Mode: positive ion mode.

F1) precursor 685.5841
183.1741:1 240.2317:100[C15H30NO+] 241.2350:17 343.2948:12[C19H39N2O3+] 344.2983:3
What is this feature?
Ion formula C38H77N4O6+; adduct and structure open. It comes off at 257 s.
Chance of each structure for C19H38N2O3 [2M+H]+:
Lauramidopropyl betaine, CCCCCCCCCCCC(=O)NCCC[N+](C)(C)CC(=O)[O-] (30%)
something else (70%)

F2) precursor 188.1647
81.0705:9[C6H9+] 83.0867:8 91.0556:8 95.0860:11[C7H11+ (C3H11NO2 lost)] 97.1016:21[C7H13+ (C3H9NO2 lost)] 107.0870:7 109.1014:25[C8H13+ (C2H9NO2 lost)] 119.0872:7 125.0962:25[C8H13O+ (C2H9NO lost)] 127.1117:70[C8H15O+ (C2H7NO lost)] 128.1167:7 133.1026:6 141.0509:6 147.0822:9 147.1186:8 149.0232:15 170.1562:29 171.1173:11 171.1377:100[C10H19O2+ (NH3 lost)] 172.1437:14 175.0299:7 188.1644:44[precursor]
What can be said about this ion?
Ion formula C10H22NO2+; adduct and structure open. It comes off at 242 s.

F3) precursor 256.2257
75.0639:12 81.0704:19[C6H9+] 83.0860:18[C6H11+] 85.0655:2 85.1016:31[C6H13+] 86.1050:3 88.0762:2 95.0859:58[C7H11+] 96.0892:5 97.1015:8[C7H13+] 102.0915:2 109.1014:42[C8H13+] 110.1048:3 123.1168:9[C9H15+] 165.1637:5[C12H21+ (C3H9NO2 lost)] 183.1741:48[C12H23O+ (C3H7NO lost)] 184.1776:8 200.2006:33[C12H26NO+ (C3H4O lost)] 201.2039:6 212.2006:13[C13H26NO+ (C2H4O lost)] 216.1954:3[C12H26NO2+ (C3H4 lost)] 256.2267:100[precursor]
Annotation?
Ion formula C15H30NO2+; adduct and structure open. It comes off at 251 s.
Chance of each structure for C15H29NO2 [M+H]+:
N-(3-oxopropyl)dodecanamide, CCCCCCCCCCCC(=O)NCCC=O (30%)
N-(2-oxopropyl)dodecanamide, CCCCCCCCCCCC(=O)NCC(C)=O (4%)
something else (66%)

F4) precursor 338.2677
81.0704:43[C6H9+] 93.0702:30[C7H9+] 95.0859:29[C7H11+] 99.0444:19[C5H7O2+] 99.0819:21 107.0870:31 109.0651:19[C7H9O+] 109.1015:26[C8H13+] 110.0715:17 121.1027:19 123.1168:18[C9H15+] 125.0963:19[C8H13O+] 133.1011:17[C10H13+] 151.1136:18 196.1329:52[C11H18NO2+] 214.1434:54[C11H20NO3+] 222.1848:19[C14H24NO+] 238.2160:59[C15H28NO+] 239.2198:41 276.1906:23 320.2580:100[C20H34NO2+ (H2O lost)] 321.2639:26
What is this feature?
Ion formula C20H36NO3+; adduct and structure open. It comes off at 244 s.

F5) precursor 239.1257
81.0704:11[C6H9+] 85.0652:8[C5H9O+] 89.0602:13[C4H9O2+] 93.0703:13[C7H9+] 95.0496:9[C6H7O+] 95.0860:16[C7H11+] 99.0444:7[C5H7O2+] 99.0818:9 105.0338:12[C7H5O+] 107.0859:13[C8H11+] 109.0653:9[C7H9O+] 109.1015:9[C8H13+] 121.1013:9[C9H13+] 123.0805:9[C8H11O+] 133.1013:9[C10H13+] 135.1165:7[C10H15+] 153.0908:12[C9H13O2+ (C2H7NaO2 lost)] 163.0753:12 181.1223:11[C11H17O2+ (H3NaO2 lost)] 209.1169:9 222.1523:11 239.1253:100[precursor]
What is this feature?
Likely formula C11H20O4 ([M+Na]+, ion C11H20NaO4+). Another ion of the same compound would help confirm this. It comes off at 242 s.

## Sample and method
Source given for the study: environmental samples
MS platform: Q Exactive
Extract: 50% ethanol swab
Material: surface swab
Setting: roommates apartment
Study: MS Human Habitat Group 4
Keywords: Room, floor, furniture, environment
